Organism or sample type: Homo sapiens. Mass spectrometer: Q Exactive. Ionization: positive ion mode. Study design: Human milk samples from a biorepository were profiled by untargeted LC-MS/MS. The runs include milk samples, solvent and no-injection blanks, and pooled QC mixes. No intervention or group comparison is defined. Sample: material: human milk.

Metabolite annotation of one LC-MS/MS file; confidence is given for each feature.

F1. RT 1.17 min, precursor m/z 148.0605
- ≤ 5 %: 56.0500 [C3H6N+], 59.0496, 73.0651, 80.0497, 81.0336, 85.0478, 87.0442, 95.0490, 119.0604, 121.0286, 122.0600, 130.0080, 130.0860
- 5–30 %: 83.0494, 108.0445, 121.0762, 126.0551, 130.0501 [C5H8NO3+], 131.0605, 148.0598 [C5H10NO4+ (precursor)]
- > 30 %: 84.0446 [C4H6NO+], 102.0551 [C4H8NO2+]
Assignment: Tentative: glutamic acid (C5H9NO4, [M+H]+), NC(CCC(=O)O)C(=O)O, or a close isomer.

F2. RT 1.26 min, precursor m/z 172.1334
- 5–30 %: 71.0495 [C4H7O+], 81.0701 [C6H9+], 84.9599, 95.0856 [C7H11+], 97.0650 [C6H9O+], 98.0602, 98.9842, 107.0857 [C8H11+], 111.0442, 111.0805 [C7H11O+], 127.0390, 128.1434, 130.9665, 138.0550, 148.9771, 155.1180
- > 30 %: 58.0657, 67.0546 [C5H7+], 100.1122, 109.1013 [C8H13+], 126.0551, 128.1071
Assignment: Composition C9H18NO2+; not identified further. May be an in-source fragment. Estimated probability 0.99.

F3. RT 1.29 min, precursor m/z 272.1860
- ≤ 5 %: 59.0690, 74.0968 [C4H12N+], 84.9599, 95.0857, 123.0807, 124.1203, 133.0495, 248.9007
- 5–30 %: 81.0701 [C6H9+], 84.0810 [C5H10N+], 115.0392 [C5H7O3+], 123.1169 [C9H15+], 140.1435 [C9H18N+]
- > 30 %: 58.0657 [C3H8N+], 272.1860 [C14H26NO4+ (precursor)]
Assignment: C14H26NO4+; most likely C14H25NO4 as [M+H]+. No structure assigned. Estimated probability 0.96.
Candidates for C14H25NO4 [M+H]+, with the chance of each: COC(=O)CCC(=O)OC1CC(C)(C)NC(C)(C)C1 0.25 | CC1(C)CC(OC(=O)CCCC(=O)O)CC(C)(C)N1 0.23 | CC(CC(=O)OC1CC(C)(C)NC(C)(C)C1)C(=O)O 0.04 | none of these 0.48

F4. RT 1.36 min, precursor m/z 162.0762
- 5–30 %: 57.0340 [C3H5O+], 60.0449 [C2H6NO+], 70.0655 [C4H8N+], 71.0495 [C4H7O+], 84.9599, 86.0238 [C3H4NO2+], 91.0391 [C3H7O3+], 97.0286 [C5H5O2+], 98.0600 [C5H8NO+], 127.0390 [C6H7O3+], 145.0497 [C6H9O4+]
- > 30 %: 61.0289 [C2H5O2+], 69.0340 [C4H5O+], 73.0288 [C3H5O2+], 74.0604 [C3H8NO+], 85.0286 [C4H5O2+], 99.0440 [C5H7O2+], 116.0708 [C5H10NO2+], 117.0548 [C5H9O3+], 134.0813 [C5H12NO3+], 144.0656 [C6H10NO3+], 162.0762 [C6H12NO4+ (precursor)]
Assignment: Level 4: C6H12NO4+.

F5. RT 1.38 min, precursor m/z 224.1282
- 5–30 %: 58.0657 [C3H8N+], 60.0813 [C3H10N+], 73.0289 [C3H5O2+], 79.0545 [C6H7+], 81.0338 [C5H5O+], 91.0544 [C7H7+], 121.0650 [C8H9O+], 125.9996, 130.0953, 149.0237, 149.0964 [C10H13O+], 155.9750, 156.9760, 162.0553 [C9H8NO2+], 165.1160 [C10H15NO+•], 177.9566, 178.0863 [C10H12NO2+], 200.9726, 206.0821
- > 30 %: 93.0701 [C7H9+], 165.0549 [C9H9O3+], 224.1285 [C12H18NO3+ (precursor)]
Assignment: Composition C12H18NO3+; not identified further. Estimated probability 1.00.

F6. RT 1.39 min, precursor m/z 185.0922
- 5–30 %: 55.9349, 60.0449 [C2H6NO+], 84.0445 [C4H6NO+], 86.0966 [C5H12N+], 98.0601 [C5H8NO+], 105.9350, 107.0606 [C6H7N2+], 115.9642, 116.9720, 128.9509, 137.0711 [C7H9N2O+], 144.0658 [C6H10NO3+], 161.9700
- > 30 %: 84.9599, 114.9565, 117.9799, 121.0762 [C7H9N2+], 126.0551 [C6H8NO2+], 149.0712 [C8H9N2O+], 163.9405, 167.0818 [C8H11N2O2+], 185.0925 [C8H13N2O3+ (precursor)]
Assignment: Composition C8H13N2O3+; not identified further. Estimated probability 0.97.
Candidates for C8H12N2O3 [M+H]+, with the chance of each: 4-pyrazin-2-ylbutane-1,2,3-triol, OCC(O)C(O)Cc1cnccn1 0.22 | 3-[3-(hydroxymethyl)pyrazin-2-yl]propane-1,2-diol, OCc1nccnc1CC(O)CO 0.06 | none of these 0.72

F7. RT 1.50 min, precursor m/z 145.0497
- 5–30 %: 53.0391 [C4H5+], 55.0548 [C4H7+], 57.0340 [C3H5O+], 69.0339 [C4H5O+], 71.0495 [C4H7O+], 81.0337 [C5H5O+], 83.0493 [C5H7O+], 84.0446, 85.0286 [C4H5O2+], 98.0602, 100.0475, 100.0758, 102.9703, 109.0286 [C6H5O2+], 121.9662, 126.0549, 127.0391 [C6H7O3+], 128.0706, 145.0498 [C6H9O4+ (precursor)]
- > 30 %: 84.9599, 99.0442 [C5H7O2+], 100.1122
Assignment: Composition C6H9O4+; not identified further. Estimated probability 1.00.

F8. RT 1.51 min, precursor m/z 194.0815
- 5–30 %: 58.0656 [C3H8N+], 71.0494 [C4H7O+], 80.0496 [C5H6N+], 81.0336 [C5H5O+], 83.0493 [C5H7O+], 89.0598 [C4H9O2+], 93.0700 [C7H9+], 98.0602 [C5H8NO+], 108.0446 [C6H6NO+], 124.0762 [C7H10NO+], 134.0600 [C8H8NO+], 136.0473, 138.0663, 148.0758 [C9H10NO+], 149.0600 [C9H9O2+], 152.0704 [C8H10NO2+], 153.0913, 166.0868 [C9H12NO2+], 176.0708 [C10H10NO2+], 177.1026
- > 30 %: 135.0441 [C8H7O2+], 194.0812 [C10H12NO3+ (precursor)]
Assignment: Composition C10H12NO3+; not identified further. Estimated probability 0.99.

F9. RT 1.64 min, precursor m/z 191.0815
- 5–30 %: 58.0656, 67.0545 [C5H7+], 81.0336 [C5H5O+], 81.0702 [C6H9+], 84.9599, 96.0445 [C5H6NO+], 97.0284 [C5H5O2+], 108.0444 [C6H6NO+], 109.0285 [C6H5O2+], 109.1013, 111.0441 [C6H7O2+], 122.0601 [C7H8NO+], 124.0393 [C6H6NO2+], 145.0760 [C9H9N2+], 150.0551 [C8H8NO2+], 155.0703, 155.1067, 163.0869 [C9H11N2O+], 164.0709 [C9H10NO2+], 173.0709 [C10H9N2O+], 174.0764
- > 30 %: 191.0817 [C10H11N2O2+ (precursor)]
Assignment: Composition C10H11N2O2+; not identified further. Estimated probability 0.98.

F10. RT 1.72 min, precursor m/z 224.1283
- 5–30 %: 55.0548 [C4H7+], 58.0656 [C3H8N+], 60.0812 [C3H10N+], 79.0545 [C6H7+], 81.0337 [C5H5O+], 91.0542 [C7H7+], 95.0858 [C7H11+], 121.0651 [C8H9O+], 137.9646, 149.0232, 155.9746, 156.9828, 159.9463, 162.0549 [C9H8NO2+], 177.9565, 200.9729, 206.0811, 207.1127, 208.0969 [C11H14NO3+]
- > 30 %: 93.0700 [C7H9+], 165.0549 [C9H9O3+], 224.1284 [C12H18NO3+ (precursor)]
Assignment: Composition C12H18NO3+; not identified further. Estimated probability 1.00.

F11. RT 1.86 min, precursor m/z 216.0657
- 5–30 %: 64.8971, 67.0546, 80.9481, 82.0368, 89.9752, 92.8950, 94.0652, 95.0492 [C6H7O+], 108.0449 [C6H6NO+], 111.0440 [C6H7O2+], 156.0656, 160.0760 [C10H10NO+], 175.0866, 188.0710 [C11H10NO2+], 189.1022, 190.0512, 199.0867, 216.0662 [C12H10NO3+ (precursor)]
- > 30 %: 80.0497 [C5H6N+], 81.0337 [C5H5O+], 155.0702, 173.0808
Assignment: Composition C12H10NO3+; not identified further. This ion alone may not settle the call. Estimated probability 0.92.

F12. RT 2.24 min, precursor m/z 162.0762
- 5–30 %: 60.0449 [C2H6NO+], 69.0339 [C4H5O+], 70.0655 [C4H8N+], 72.0448 [C3H6NO+], 81.0338 [C5H5O+], 88.0758 [C4H10NO+], 91.0390 [C3H7O3+], 97.0285 [C5H5O2+], 98.0601 [C5H8NO+], 99.0442 [C5H7O2+], 117.0738, 126.0549 [C6H8NO2+], 127.0390 [C6H7O3+], 162.0761 [C6H12NO4+ (precursor)]
- > 30 %: 61.0289 [C2H5O2+], 73.0288 [C3H5O2+], 74.0604 [C3H8NO+], 85.0286 [C4H5O2+], 116.0707 [C5H10NO2+], 117.0547 [C5H9O3+], 134.0813 [C5H12NO3+], 144.0656 [C6H10NO3+]
Assignment: Composition C6H12NO4+; not identified further. Estimated probability 1.00.

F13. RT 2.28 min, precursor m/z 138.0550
- 5–30 %: 65.0390 [C5H5+], 70.9422, 74.0967, 81.0337 [C5H5O+], 81.0702, 94.0654 [C6H8N+], 96.0444 [C5H6NO+], 108.0445 [C6H6NO+], 109.0762, 112.0393 [C5H6NO2+], 120.0445 [C7H6NO+], 121.0397, 122.0603, 129.9789
- > 30 %: 67.0547 [C5H7+], 82.0653 [C5H8N+], 83.0494 [C5H7O+], 95.0492 [C6H7O+], 110.0602 [C6H8NO+], 111.9685, 121.0762, 138.0552 [C7H8NO2+ (precursor)]
Assignment: Composition C7H8NO2+; not identified further. Estimated probability 0.99.

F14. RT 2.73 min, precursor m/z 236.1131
- ≤ 5 %: 73.0286 [C3H5O2+], 126.0552 [C6H8NO2+], 148.0756
- 5–30 %: 57.0340 [C3H5O+], 81.0338 [C5H5O+], 85.0285 [C4H5O2+], 86.0965 [C5H12N+], 91.0390 [C3H7O3+], 108.0446 [C6H6NO+], 111.0441 [C6H7O2+], 126.1278, 127.0390 [C6H7O3+], 137.0962, 160.0688, 176.0709, 179.1066, 190.0862, 194.0811, 213.9223, 217.0974, 220.0970
- > 30 %: 159.0653 [C7H11O4+]
Assignment: Composition C9H18NO6+; not identified further. Estimated probability 0.99.
Candidates for C9H14O6 [M+NH4]+, with the chance of each: triacetin, CC(=O)OCC(COC(C)=O)OC(C)=O 0.10 | none of these 0.90

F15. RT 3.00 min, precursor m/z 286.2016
- 5–30 %: 60.0812 [C3H10N+], 69.0702 [C5H9+], 74.0968 [C4H12N+], 81.0702 [C6H9+], 82.9451, 87.9449, 97.0648 [C6H9O+], 126.8768, 133.1566, 149.1329 [C11H17+], 177.9326, 227.1281 [C12H19O4+], 255.3037, 263.8683
- > 30 %: 85.0286 [C4H5O2+], 286.2015 [C15H28NO4+ (precursor)]
Assignment: Lipid: CAR 8:1 (C15H27NO4, [M+H]+). The chain is known only by its carbons and double bonds.

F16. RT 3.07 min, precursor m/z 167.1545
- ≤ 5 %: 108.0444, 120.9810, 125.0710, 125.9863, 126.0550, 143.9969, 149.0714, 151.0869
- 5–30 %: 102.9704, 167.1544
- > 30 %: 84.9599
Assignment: Unknown.

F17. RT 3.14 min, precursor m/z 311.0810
- ≤ 5 %: 68.0499 [C4H6N+], 109.0478, 110.0601 [C6H8NO+], 127.0502 [C5H7N2O2+], 154.0612 [C6H8N3O2+], 157.0150, 158.0073, 173.0585, 230.0800, 246.1072
- 5–30 %: 92.0495 [C6H6N+], 155.0691, 157.0800, 218.0232 [C6H8N3O4S+], 245.1035 [C12H13N4O2+]
- > 30 %: 108.0444 [C6H6NO+], 156.0115 [C6H6NO2S+], 156.0769 [C6H10N3O2+], 311.0810 [C12H15N4O4S+ (precursor)]
Assignment: Sulfadimethoxine, C12H14N4O4S, [M+H]+, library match (level 2). SMILES COc1cc(NS(=O)(=O)c2ccc(N)cc2)nc(OC)n1 Ambiguous: Sulfadoxine (COc1ncnc(NS(=O)(=O)c2ccc(N)cc2)c1OC) fits too.

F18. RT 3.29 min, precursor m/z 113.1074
- ≤ 5 %: 53.0391, 69.0339, 97.0843
- 5–30 %: 55.0548 [C4H7+], 58.0656 [C3H8N+], 68.0498 [C4H6N+], 69.0703 [C5H9+], 71.0294, 71.0688, 72.9375, 79.0544, 81.0575, 84.0809 [C5H10N+], 85.0761 [C4H9N2+], 86.0602, 95.0606, 96.0445, 97.0649
- > 30 %: 70.0655 [C4H8N+], 72.0811 [C4H10N+], 96.0808 [C6H10N+], 113.1074 [C6H13N2+ (precursor)]
Assignment: Composition C6H13N2+; not identified further. Estimated probability 1.00.

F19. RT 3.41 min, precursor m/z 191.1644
- ≤ 5 %: 58.9382, 60.0529, 96.0444, 105.9632, 108.0445, 110.0087, 118.0863, 122.0601, 126.0547, 126.8452, 128.1514, 133.0226, 133.0650, 163.0867, 164.0710, 164.9257
- 5–30 %: 57.0704 [C4H9+], 128.0193
- > 30 %: 59.0497 [C3H7O+], 73.0287 [C3H5O2+]
Assignment: C10H23O3+; most likely C10H22O3 as [M+H]+. No structure assigned. Estimated probability 0.97.
Candidates for C10H22O3 [M+H]+, with the chance of each: 1-(1-butoxypropan-2-yloxy)propan-2-ol, CCCCOCC(C)OCC(C)O 0.22 | 2-(2-butoxypropoxy)propan-1-ol, CCCCOC(C)COC(C)CO 0.06 | 3-(3-butoxypropoxy)propan-1-ol, CCCCOCCCOCCCO (in silico) 0.04 | none of these 0.68

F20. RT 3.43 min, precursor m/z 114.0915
- ≤ 5 %: 59.0496, 68.0498 [C4H6N+], 69.0451, 71.0496 [C4H7O+], 71.0688, 72.9375, 79.0546 [C6H7+], 81.0576, 97.0649 [C6H9O+], 97.0843
- 5–30 %: 55.0548 [C4H7+], 58.0656 [C3H8N+], 69.0703 [C5H9+], 71.0294, 74.0967, 85.0762, 86.0602 [C4H8NO+], 98.0965
- > 30 %: 70.0655 [C4H8N+], 72.0811 [C4H10N+], 96.0809 [C6H10N+], 114.0915 [C6H12NO+ (precursor)]
Assignment: C6H12NO+; most likely C6H11NO as [M+H]+. No structure assigned. Estimated probability 0.88.
Candidates for C6H11NO [M+H]+, with the chance of each: 3-iminohexan-2-one, CCCC(=N)C(C)=O 0.08 | 2-Acetylpyrrolidine, CC(=O)C1CCCN1 0.05 | 5-iminohexan-2-one, CC(=N)CCC(C)=O 0.03 | none of these 0.84

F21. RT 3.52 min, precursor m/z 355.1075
- ≤ 5 %: 72.0447 [C3H6NO+], 106.0654, 168.0771, 186.0667, 223.1258, 229.0719 [C11H9N4O2+], 248.0341
- 5–30 %: 90.9767, 156.0115 [C6H6NO2S+], 174.1024 [C10H12N3+], 200.0818 [C11H10N3O+], 220.9349, 242.0925 [C13H12N3O2+], 243.0876 [C12H11N4O2+], 244.0957 [C12H12N4O2+•], 257.1035 [C13H13N4O2+], 260.1231, 288.9223, 306.0738, 323.0816 [C13H15N4O4S+]
- > 30 %: 259.1192 [C13H15N4O2+], 305.0704 [C13H13N4O3S+]
Assignment: C14H19N4O5S+; most likely C14H18N4O5S as [M+H]+. No structure assigned. Estimated probability 0.95.

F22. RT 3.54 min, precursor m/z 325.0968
- ≤ 5 %: 68.0499 [C4H6N+], 80.9482, 97.0282 [C5H5O2+], 157.0153, 256.9249
- 5–30 %: 61.0289 [C2H5O2+], 74.0967 [C4H12N+], 85.0287 [C4H5O2+], 91.0392 [C3H7O3+], 92.0495 [C6H6N+], 108.0445 [C6H6NO+], 145.0497 [C6H9O4+], 231.0883 [C11H11N4O2+], 232.0391 [C7H10N3O4S+], 297.0654 [C11H13N4O4S+]
- > 30 %: 142.0613 [C5H8N3O2+], 156.0116 [C6H6NO2S+], 170.0925 [C7H12N3O2+], 325.0967 [C13H17N4O4S+ (precursor)]
Assignment: C13H17N4O4S+; most likely C13H16N4O4S as [M+H]+. No structure assigned. Class: Benzene and substituted derivatives. Estimated probability 0.98.
Candidates for C13H16N4O4S [M+H]+, with the chance of each: CCOc1nc(NS(=O)(=O)c2ccc(N)cc2)cc(OC)n1 (in silico) 0.09 | CCOc1cc(NS(=O)(=O)c2ccc(N)cc2)nc(OC)n1 (in silico) 0.05 | CCOc1cc(OC)nc(NS(=O)(=O)c2ccc(N)cc2)n1 (in silico) 0.03 | none of these 0.83

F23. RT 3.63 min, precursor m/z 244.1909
- ≤ 5 %: 55.0548 [C4H7+], 69.0703 [C5H9+], 109.1013 [C8H13+], 138.1278 [C9H16N+], 173.1326 [C13H17+]
- 5–30 %: 67.0546 [C5H7+], 81.0701 [C6H9+], 83.0857 [C6H11+], 95.0857 [C7H11+], 97.0648 [C6H9O+], 97.1014 [C7H13+], 100.0758 [C5H10NO+], 107.0856 [C8H11+], 121.1012 [C9H13+], 163.1483 [C12H19+], 181.1588 [C12H21O+], 198.1852 [C12H24NO+], 208.1698 [C13H22NO+], 226.2168, 227.1838
- > 30 %: 180.1747 [C12H22N+], 226.1804 [C13H24NO2+]
Assignment: C13H26NO3+; most likely C13H25NO3 as [M+H]+. No structure assigned. Estimated probability 0.97.
Candidates for C13H25NO3 [M+H]+, with the chance of each: 13-amino-13-oxotridecanoic acid, NC(=O)CCCCCCCCCCCC(=O)O (in silico) 0.21 | none of these 0.79

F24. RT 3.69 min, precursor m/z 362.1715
- ≤ 5 %: 56.9344, 76.9856, 155.8653, 159.1796, 166.0174, 177.2102, 181.9194, 297.6908, 345.1437
- 5–30 %: 57.0703 [C4H9+], 74.0968 [C4H12N+], 106.0651 [C7H8N+], 133.0479, 149.0234 [C8H5O3+], 158.9643, 194.0813 [C10H12NO3+], 283.1077 [C16H15N2O3+], 301.1185 [C16H17N2O4+]
- > 30 %: 90.9767, 132.0445 [C8H6NO+], 150.0553 [C8H8NO2+], 164.0708 [C9H10NO2+]
Assignment: C18H24N3O5+; most likely C18H20N2O5 as [M+NH4]+. No structure assigned. Estimated probability 0.97.
Candidates for C18H20N2O5 [M+NH4]+, with the chance of each: COC(=O)Nc1ccc(Cc2ccc(NC(=O)OCCO)cc2)cc1 (in silico) 0.22 | none of these 0.78

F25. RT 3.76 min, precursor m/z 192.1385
- ≤ 5 %: 96.0445, 110.0086, 115.8883, 121.0649, 133.0648, 139.0362, 148.0753, 172.0941, 175.0866, 176.0707, 176.8927
- 5–30 %: 58.0656 [C3H8N+], 59.0496 [C3H7O+], 73.0288, 98.0601 [C5H8NO+], 100.0758 [C5H10NO+], 120.0526, 128.0194, 135.0440
- > 30 %: 119.0493 [C8H7O+], 192.1384 [C12H18NO+ (precursor)]
Assignment: Composition C12H18NO+; not identified further. Estimated probability 1.00.
